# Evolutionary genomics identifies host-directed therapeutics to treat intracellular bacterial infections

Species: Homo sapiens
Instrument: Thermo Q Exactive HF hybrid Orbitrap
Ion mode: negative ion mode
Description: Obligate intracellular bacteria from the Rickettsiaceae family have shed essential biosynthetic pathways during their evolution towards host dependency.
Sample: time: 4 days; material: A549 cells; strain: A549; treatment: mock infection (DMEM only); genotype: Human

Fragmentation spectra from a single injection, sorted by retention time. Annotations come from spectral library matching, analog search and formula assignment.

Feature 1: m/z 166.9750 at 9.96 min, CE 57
78.9590 100 (O3P- loss of C3H4O3); 95.9856 2; 96.0322 2; 160.7960 2
What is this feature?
Likely formula C3H5O6P ([M-H]-, ion C3H4O6P-). Estimated probability 0.94.
Possible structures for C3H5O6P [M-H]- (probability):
  Phosphoenolpyruvate, C=C(OP(=O)(O)O)C(=O)O, p=32%
  Phosphonopyruvate, O=C(O)C(=O)CP(=O)(O)O, p=5%
  something else, p=63%

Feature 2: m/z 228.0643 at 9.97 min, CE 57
63.9623 5; 78.9590 100 (O3P- loss of C6H15NO3); 92.0504 5 (C6H6N- loss of H9O6P); 93.0347 4 (C6H5O- loss of H10NO5P); 96.9697 4 (H2O4P- loss of C6H13NO2);
108.0213 6; 122.9859 5 (C2H4O4P- loss of C4H11NO2); 141.0014 9; 156.0126 18; 168.0432 69 (C4H11NO4P- loss of C2H4O2)
Best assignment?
Ion formula C6H15NO6P-; adduct and structure open. Estimated probability 1.00.

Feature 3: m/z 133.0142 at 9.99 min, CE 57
71.0138 81 (C3H3O2- loss of CH2O3); 72.9933 16 (C2HO3- loss of C2H4O2); 115.0036 100 (C4H3O4- loss of H2O); 133.0142 26 (precursor)
Which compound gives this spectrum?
Ion formula C4H5O5-; adduct and structure open. Estimated probability 1.00.

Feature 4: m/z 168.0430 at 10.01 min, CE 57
78.9590 100 (O3P- loss of C4H11NO); 100.1278 1; 104.9736 1; 118.1036 1; 168.0424 3 (precursor)
What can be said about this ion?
Likely formula C4H12NO4P ([M-H]-, ion C4H11NO4P-). Estimated probability 0.97.
Possible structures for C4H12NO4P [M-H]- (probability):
  Demanyl phosphate, CN(C)CCOP(=O)(O)O, p=32%
  (2-amino-2-methylpropyl) dihydrogen phosphate, CC(C)(N)COP(=O)(O)O, p=5%
  2-aminoethyl ethyl hydrogen phosphate, CCOP(=O)(O)OCCN (in silico), p=3%
  something else, p=60%

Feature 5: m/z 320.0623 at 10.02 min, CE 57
60.9264 3; 86.0246 10 (C3H4NO2-); 86.9886 3; 110.0246 100 (C5H4NO2-); 111.0086 7 (C5H3O3-);
114.8855 3; 128.0351 18 (C5H6NO3- loss of C6H8O7); 194.0716 3; 216.8230 7; 216.8482 10;
240.0515 47 (C10H10NO6- loss of CH4O4); 247.7300 5; 302.0505 7; 313.8570 4
What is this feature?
Likely formula C11H15NO10 ([M-H]-, ion C11H14NO10-). Estimated probability 0.97.
Possible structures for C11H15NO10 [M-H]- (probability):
  O=C(O)CCC(NC(=O)CC(O)(CC(=O)O)C(=O)O)C(=O)O, p=47%
  O=C(O)CCC(NC(=O)C(O)(CC(=O)O)CC(=O)O)C(=O)O, p=30%
  something else, p=23%

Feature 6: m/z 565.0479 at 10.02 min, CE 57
62.9641 2; 78.9591 100 (O3P-); 96.9696 16 (H2O4P-); 111.0198 4 (C4H3N2O2-); 138.9806 1 (C2H4O5P-);
150.9808 1 (C3H4O5P-); 158.9254 8; 211.0021 1 (C5H8O7P-); 241.0123 5 (C6H10O8P-); 272.9568 1 (C5H7O9P2-);
320.9782 2 (C6H11O11P2-); 323.0284 50 (C9H12N2O9P-); 323.0728 1; 384.9853 2 (C9H11N2O11P2- loss of C6H12O6); 565.0482 31 (precursor)
Identity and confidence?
[M-H]-, C15H24N2O17P2, O=c1ccn(C2OC(COP(=O)(O)OP(=O)(O)OC3OC(CO)C(O)C(O)C3O)C(O)C2O)c(=O)[nH]1, Uridine diphosphate glucose [level 2] Stereochemistry is not determined.

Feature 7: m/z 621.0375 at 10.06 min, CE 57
52.9048 3; 78.9591 100 (O3P-); 92.1019 3; 96.9698 7 (H2O4P-); 111.0202 9 (C4H3N2O2-);
158.9252 22; 241.0118 4; 323.0280 11 (C9H12N2O9P-); 402.9948 34; 621.0382 15 (precursor)
Annotation?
Likely formula C17H24N2O19P2 ([M-H]-, ion C17H23N2O19P2-). Likely class: Pyrimidine nucleotides. Estimated probability 0.97.
Possible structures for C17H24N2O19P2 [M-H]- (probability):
  CC(=O)OC1C(C(=O)O)OC(OP(=O)(O)OP(=O)(O)OCC2OC(n3ccc(=O)[nH]c3=O)C(O)C2O)C(O)C1O (in silico), p=7%
  CC(=O)OC1C(OP(=O)(O)OP(=O)(O)OCC2OC(n3ccc(=O)[nH]c3=O)C(O)C2O)OC(C(=O)O)C(O)C1O (in silico), p=6%
  CC(=O)OC1C(O)C(OP(=O)(O)OP(=O)(O)OCC2OC(n3ccc(=O)[nH]c3=O)C(O)C2O)OC(C(=O)O)C1O (in silico), p=4%
  something else, p=83%

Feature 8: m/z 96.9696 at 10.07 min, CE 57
78.9590 100 (O3P- loss of H2O); 79.9573 3; 96.9696 11 (precursor)
What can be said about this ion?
Ion formula H2O4P-; adduct and structure open. Possibly formed in the source. Estimated probability 0.97.

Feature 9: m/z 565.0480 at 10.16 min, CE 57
62.9640 3; 78.9590 100 (O3P-); 96.9696 16 (H2O4P-); 111.0204 5 (C4H3N2O2-); 158.9255 6;
211.0021 2 (C5H8O7P-); 323.0287 41 (C9H12N2O9P-); 323.0644 1; 336.2216 2; 384.9863 2;
565.0477 35 (precursor)
What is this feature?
C15H24N2O17P2, seen as [M-H]-. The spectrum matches Uridine diphosphate glucose, O=c1ccn(C2OC(COP(=O)(O)OP(=O)(O)OC3OC(CO)C(O)C(O)C3O)C(O)C2O)c(=O)[nH]1 (MSI level 2). Regioisomers cannot be ruled out by MS2.

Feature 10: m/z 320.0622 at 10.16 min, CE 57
64.0664 5; 86.0247 10 (C3H4NO2-); 97.8937 6; 110.0247 100 (C5H4NO2-); 111.0089 9 (C5H3O3-);
128.0353 21 (C5H6NO3- loss of C6H8O7); 240.0509 45 (C10H10NO6- loss of CH4O4); 302.0497 7
Annotation?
Likely formula C11H15NO10 ([M-H]-, ion C11H14NO10-). Estimated probability 0.99.
Possible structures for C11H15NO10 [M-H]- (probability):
  O=C(O)CCC(NC(=O)CC(O)(CC(=O)O)C(=O)O)C(=O)O, p=47%
  O=C(O)CCC(NC(=O)C(O)(CC(=O)O)CC(=O)O)C(=O)O, p=30%
  something else, p=23%

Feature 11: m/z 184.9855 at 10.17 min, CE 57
78.9591 100 (O3P- loss of C3H6O4); 82.1059 2; 96.9698 34 (H2O4P- loss of C3H4O3); 125.0620 2; 184.9853 10 (precursor)
Which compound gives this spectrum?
Likely formula C3H7O7P ([M-H]-, ion C3H6O7P-). Estimated probability 0.97.
Possible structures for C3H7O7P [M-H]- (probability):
  3-phosphoglyceric acid, O=C(O)C(O)COP(=O)(O)O, p=21%
  2-phosphoglyceric acid, O=C(O)C(CO)OP(=O)(O)O, p=11%
  something else, p=68%

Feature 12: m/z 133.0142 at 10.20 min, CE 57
59.0206 15; 71.0138 90 (C3H3O2- loss of CH2O3); 72.9928 20 (C2HO3- loss of C2H4O2); 101.0868 14; 115.0034 100 (C4H3O4- loss of H2O);
133.0135 39 (precursor)
Annotation?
Ion formula C4H5O5-; adduct and structure open. Estimated probability 1.00.

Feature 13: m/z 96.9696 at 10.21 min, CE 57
78.9591 100 (O3P- loss of H2O); 96.9697 13 (precursor)
Annotation?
Ion formula H2O4P-; adduct and structure open. Possibly formed in the source. Estimated probability 0.98.

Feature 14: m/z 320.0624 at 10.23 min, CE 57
61.0865 4; 81.9772 5; 86.0248 7 (C3H4NO2-); 110.0247 100 (C5H4NO2-); 111.0087 8 (C5H3O3-);
128.0352 19 (C5H6NO3- loss of C6H8O7); 147.1069 5; 151.1686 4; 218.9560 11; 240.0509 36 (C10H10NO6- loss of CH4O4);
302.0501 6
What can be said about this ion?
Likely formula C11H15NO10 ([M-H]-, ion C11H14NO10-). Estimated probability 0.98.
Possible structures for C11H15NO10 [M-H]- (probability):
  O=C(O)CCC(NC(=O)CC(O)(CC(=O)O)C(=O)O)C(=O)O, p=47%
  O=C(O)CCC(NC(=O)C(O)(CC(=O)O)CC(=O)O)C(=O)O, p=30%
  something else, p=23%

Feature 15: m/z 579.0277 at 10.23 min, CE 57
62.9639 1; 78.9591 100 (O3P-); 96.9697 8 (H2O4P-); 111.0200 8 (C4H3N2O2-); 158.9254 21;
174.9816 1; 254.9912 10 (C6H8O9P-); 271.8221 1; 272.9577 2; 323.0284 14 (C9H12N2O9P-);
384.9837 3 (C9H11N2O11P2- loss of C6H10O7); 402.9952 28 (C9H13N2O12P2- loss of C6H8O6); 403.0585 1; 579.0286 24 (precursor)
Identity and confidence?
[M-H]- of Uridine 5'-diphosphoglucuronic acid (C15H22N2O18P2); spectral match. O=C(O)C1OC(OP(=O)(O)OP(=O)(O)OCC2OC(n3ccc(=O)[nH]c3=O)C(O)C2O)C(O)C(O)C1O Stereochemistry is not determined.

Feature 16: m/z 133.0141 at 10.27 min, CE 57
71.0140 71 (C3H3O2- loss of CH2O3); 72.9930 21 (C2HO3- loss of C2H4O2); 115.0037 100 (C4H3O4- loss of H2O); 133.0139 22 (precursor)
Which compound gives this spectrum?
Ion formula C4H5O5-; adduct and structure open. Estimated probability 1.00.

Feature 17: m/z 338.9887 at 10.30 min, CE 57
65.0306 4; 78.9590 100 (O3P-); 96.9696 72 (H2O4P-); 109.0862 4; 158.9259 4;
241.0115 7 (C6H10O8P- loss of H3PO4); 338.9877 25 (precursor)
Which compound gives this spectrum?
Likely formula C6H14O12P2 ([M-H]-, ion C6H13O12P2-). Estimated probability 0.98.
Possible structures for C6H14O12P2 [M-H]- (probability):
  Fosfructose, O=P(O)(O)OCC1OC(O)(COP(=O)(O)O)C(O)C1O, p=30%
  1,6-di-O-phosphono-fructose, O=C(COP(=O)(O)O)C(O)C(O)C(O)COP(=O)(O)O, p=14%
  Fructose 2,6-bisphosphate, O=P(O)(O)OCC1OC(CO)(OP(=O)(O)O)C(O)C1O, p=13%
  something else, p=43%

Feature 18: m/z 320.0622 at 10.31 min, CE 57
70.0164 5; 73.9287 4; 86.0245 12 (C3H4NO2-); 110.0246 100 (C5H4NO2-); 111.0086 10 (C5H3O3-);
128.0348 23 (C5H6NO3- loss of C6H8O7); 202.1903 5; 240.0508 62 (C10H10NO6- loss of CH4O4)
What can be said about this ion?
Likely formula C11H15NO10 ([M-H]-, ion C11H14NO10-). Estimated probability 0.98.
Possible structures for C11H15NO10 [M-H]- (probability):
  O=C(O)CCC(NC(=O)CC(O)(CC(=O)O)C(=O)O)C(=O)O, p=47%
  O=C(O)CCC(NC(=O)C(O)(CC(=O)O)CC(=O)O)C(=O)O, p=30%
  something else, p=23%

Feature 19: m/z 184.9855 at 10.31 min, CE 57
78.9590 100 (O3P- loss of C3H6O4); 92.1139 2; 96.9697 38 (H2O4P- loss of C3H4O3); 128.9263 2; 151.0553 2;
184.9857 9 (precursor)
What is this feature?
Likely formula C3H7O7P ([M-H]-, ion C3H6O7P-). Estimated probability 0.97.
Possible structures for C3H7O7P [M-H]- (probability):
  3-phosphoglyceric acid, O=C(O)C(O)COP(=O)(O)O, p=21%
  2-phosphoglyceric acid, O=C(O)C(CO)OP(=O)(O)O, p=11%
  something else, p=68%

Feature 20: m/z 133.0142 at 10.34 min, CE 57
71.0140 65 (C3H3O2- loss of CH2O3); 115.0037 100 (C4H3O4- loss of H2O); 133.0146 33 (precursor)
What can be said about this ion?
Ion formula C4H5O5-; adduct and structure open. Estimated probability 1.00.

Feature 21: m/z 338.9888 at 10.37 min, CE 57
78.9590 100 (O3P-); 96.9696 68 (H2O4P-); 158.9256 3; 159.0604 2; 176.9353 5;
241.0123 12 (C6H10O8P- loss of H3PO4); 302.6856 4; 338.9889 27 (precursor)
Identity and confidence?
Likely formula C6H14O12P2 ([M-H]-, ion C6H13O12P2-). Estimated probability 0.99.
Possible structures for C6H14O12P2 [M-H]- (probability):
  Fosfructose, O=P(O)(O)OCC1OC(O)(COP(=O)(O)O)C(O)C1O, p=30%
  1,6-di-O-phosphono-fructose, O=C(COP(=O)(O)O)C(O)C(O)C(O)COP(=O)(O)O, p=14%
  Fructose 2,6-bisphosphate, O=P(O)(O)OCC1OC(CO)(OP(=O)(O)O)C(O)C1O, p=13%
  something else, p=43%

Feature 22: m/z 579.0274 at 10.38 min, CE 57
62.9640 1; 78.9591 100 (O3P-); 96.9698 7 (H2O4P-); 111.0201 7 (C4H3N2O2-); 158.9254 21;
218.9657 2; 254.9911 7 (C6H8O9P-); 272.9569 2 (C5H7O9P2-); 323.0285 10 (C9H12N2O9P-); 384.9826 1;
402.9952 26 (C9H13N2O12P2- loss of C6H8O6); 579.0275 18 (precursor)
What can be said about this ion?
[M-H]- of Uridine 5'-diphosphoglucuronic acid (C15H22N2O18P2); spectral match. O=C(O)C1OC(OP(=O)(O)OP(=O)(O)OCC2OC(n3ccc(=O)[nH]c3=O)C(O)C2O)C(O)C(O)C1O Isomers are not excluded.

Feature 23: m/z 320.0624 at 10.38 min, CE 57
83.0690 9; 86.0250 12 (C3H4NO2-); 103.0957 11; 110.0247 100 (C5H4NO2-); 128.0356 28 (C5H6NO3- loss of C6H8O7);
138.0894 10; 240.0513 82 (C10H10NO6- loss of CH4O4); 274.9748 12; 284.0375 14; 302.0522 13 (C11H12NO9- loss of H2O)
Identity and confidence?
Likely formula C11H15NO10 ([M-H]-, ion C11H14NO10-). Estimated probability 0.96.
Possible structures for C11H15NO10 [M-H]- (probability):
  O=C(O)CCC(NC(=O)CC(O)(CC(=O)O)C(=O)O)C(=O)O, p=47%
  O=C(O)CCC(NC(=O)C(O)(CC(=O)O)CC(=O)O)C(=O)O, p=30%
  something else, p=23%

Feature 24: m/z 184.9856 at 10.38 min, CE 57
55.0532 3; 78.9590 100 (O3P- loss of C3H6O4); 96.9695 44 (H2O4P- loss of C3H4O3); 184.9854 9 (precursor)
Which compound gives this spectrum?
Likely formula C3H7O7P ([M-H]-, ion C3H6O7P-). Estimated probability 0.97.
Possible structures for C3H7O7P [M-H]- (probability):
  3-phosphoglyceric acid, O=C(O)C(O)COP(=O)(O)O, p=16%
  2-phosphoglyceric acid, O=C(O)C(CO)OP(=O)(O)O, p=10%
  something else, p=74%

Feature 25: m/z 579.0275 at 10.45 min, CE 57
78.9590 100 (O3P-); 83.9959 3; 96.9695 10 (H2O4P-); 111.0198 14 (C4H3N2O2-); 123.0578 3;
158.9257 28; 213.1301 3; 216.7757 14; 251.7368 3; 254.9912 9 (C6H8O9P-);
302.6950 4; 323.0297 18 (C7H17O10P2-); 343.1236 3; 402.9951 40 (C9H13N2O12P2- loss of C6H8O6); 579.0291 32 (precursor)
Best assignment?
[M-H]- of C15H22N2O18P2. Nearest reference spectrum Uridine 5'-diphosphoglucuronic acid, O=C(O)C1OC(OP(=O)(O)OP(=O)(O)OCC2OC(n3ccc(=O)[nH]c3=O)C(O)C2O)C(O)C(O)C1O; the fit is partial, so an isomer is as likely.
